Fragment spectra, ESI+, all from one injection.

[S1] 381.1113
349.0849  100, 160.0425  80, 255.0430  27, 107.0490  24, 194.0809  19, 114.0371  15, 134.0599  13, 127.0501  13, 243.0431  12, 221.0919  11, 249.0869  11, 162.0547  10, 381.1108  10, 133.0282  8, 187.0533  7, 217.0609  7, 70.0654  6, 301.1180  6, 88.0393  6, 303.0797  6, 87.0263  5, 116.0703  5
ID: C17H21N2O6S+; most likely C17H20N2O6S as [M+H]+. No structure assigned. Retention time: 2.2 min.
Peaks:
  70.0654 C4H8N+
  87.0263 C4H7S+
  88.0393 C3H6NO2+
  107.0490 C7H7O+
  114.0371 C5H8NS+
  116.0703 C5H10NO2+
  127.0501 C5H7N2O2+
  133.0282 C8H5O2+
  134.0599 C8H8NO+
  160.0425 C6H10NO2S+
  162.0547 C9H8NO2+
  194.0809 C10H12NO3+ loss of C7H9NO3S
  217.0609 C11H9N2O3+ loss of C6H12O3S
  221.0919 C11H13N2O3+ loss of C6H8O3S
  243.0431 C9H11N2O4S+ loss of C8H10O2
  249.0869 C12H13N2O4+ loss of C5H8O2S
  255.0430 C10H11N2O4S+ loss of C7H10O2
  301.1180 C16H17N2O4+ loss of CH4O2S
  303.0797 C15H15N2O3S+ loss of C2H6O3
  349.0849 C16H17N2O5S+ loss of CH4O
  381.1108 C17H21N2O6S+ precursor
Candidates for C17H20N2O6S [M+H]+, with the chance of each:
  COC1(NC(=O)COc2ccccc2)C(=O)N2C(C(=O)O)C(C)(C)SC21 (14%)
  not listed (86%)

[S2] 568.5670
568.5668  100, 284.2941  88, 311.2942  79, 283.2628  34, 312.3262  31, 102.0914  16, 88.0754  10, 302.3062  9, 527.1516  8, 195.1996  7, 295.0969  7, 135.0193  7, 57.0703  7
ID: The ion is C36H74NO3+. Retention time: 7.3 min.
Peaks:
  57.0703 C4H9+
  283.2628 C18H35O2+
  284.2941 C18H38NO+
  302.3062 C18H40NO2+
  311.2942 C20H39O2+
  312.3262 C20H42NO+
  568.5668 C36H74NO3+ precursor

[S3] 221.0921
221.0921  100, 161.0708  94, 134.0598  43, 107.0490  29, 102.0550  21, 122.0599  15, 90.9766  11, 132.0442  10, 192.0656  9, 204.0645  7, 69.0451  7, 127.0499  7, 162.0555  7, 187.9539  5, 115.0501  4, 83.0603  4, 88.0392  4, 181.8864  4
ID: C11H13N2O3+; most likely C11H12N2O3 as [M+H]+. No structure assigned. Retention time: 2.2 min.
Peaks:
  69.0451 C3H5N2+ loss of C8H8O3
  83.0603 C4H7N2+ loss of C7H6O3
  88.0392 C3H6NO2+ loss of C8H7NO
  102.0550 C4H8NO2+ loss of C7H5NO
  107.0490 C7H7O+ loss of C4H6N2O2
  115.0501 C4H7N2O2+ loss of C7H6O
  122.0599 C7H8NO+ loss of C4H5NO2
  127.0499 C5H7N2O2+ loss of C6H6O
  132.0442 C8H6NO+ loss of C3H7NO2
  134.0598 C8H8NO+ loss of C3H5NO2
  161.0708 C9H9N2O+ loss of C2H4O2
  162.0555 C9H8NO2+ loss of C2H5NO
  192.0656 C10H10NO3+ loss of CH3N
  204.0645 C11H10NO3+ loss of NH3
  221.0921 C11H13N2O3+ precursor

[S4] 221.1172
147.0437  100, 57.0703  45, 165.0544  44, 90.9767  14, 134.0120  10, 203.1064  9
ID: The ion is C13H17O3+. Retention time: 5.0 min.
Peaks:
  57.0703 C4H9+ loss of C9H8O3
  147.0437 C9H7O2+ loss of C4H10O
  165.0544 C9H9O3+ loss of C4H8
  203.1064 C13H15O2+ loss of H2O

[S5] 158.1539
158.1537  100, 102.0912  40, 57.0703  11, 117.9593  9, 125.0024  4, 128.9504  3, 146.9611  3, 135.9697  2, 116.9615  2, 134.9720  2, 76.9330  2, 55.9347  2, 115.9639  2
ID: C9H20NO+; most likely C9H19NO as [M+H]+. No structure assigned. Retention time: 4.0 min.
Peaks:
  57.0703 C4H9+ loss of C5H11NO
  102.0912 C5H12NO+ loss of C4H8
  158.1537 C9H20NO+ precursor

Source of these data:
Instrument: Q Exactive
Study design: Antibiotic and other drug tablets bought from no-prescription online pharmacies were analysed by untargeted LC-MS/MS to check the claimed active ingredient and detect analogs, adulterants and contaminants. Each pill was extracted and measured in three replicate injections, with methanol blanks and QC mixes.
Preparation in this study: Pills extracted in methanol-water (1:1); reverse-phase C18 UHPLC, Q Exactive, positive-mode electrospray; three replicate measurements per pill.
Sample: material: drug tablet or capsule; extract: methanol-water (1:1); treatment: Amoxicillin; method: C18 reverse phase, positive ESI, Q Exactive; drug class: beta-lactam
Dataset: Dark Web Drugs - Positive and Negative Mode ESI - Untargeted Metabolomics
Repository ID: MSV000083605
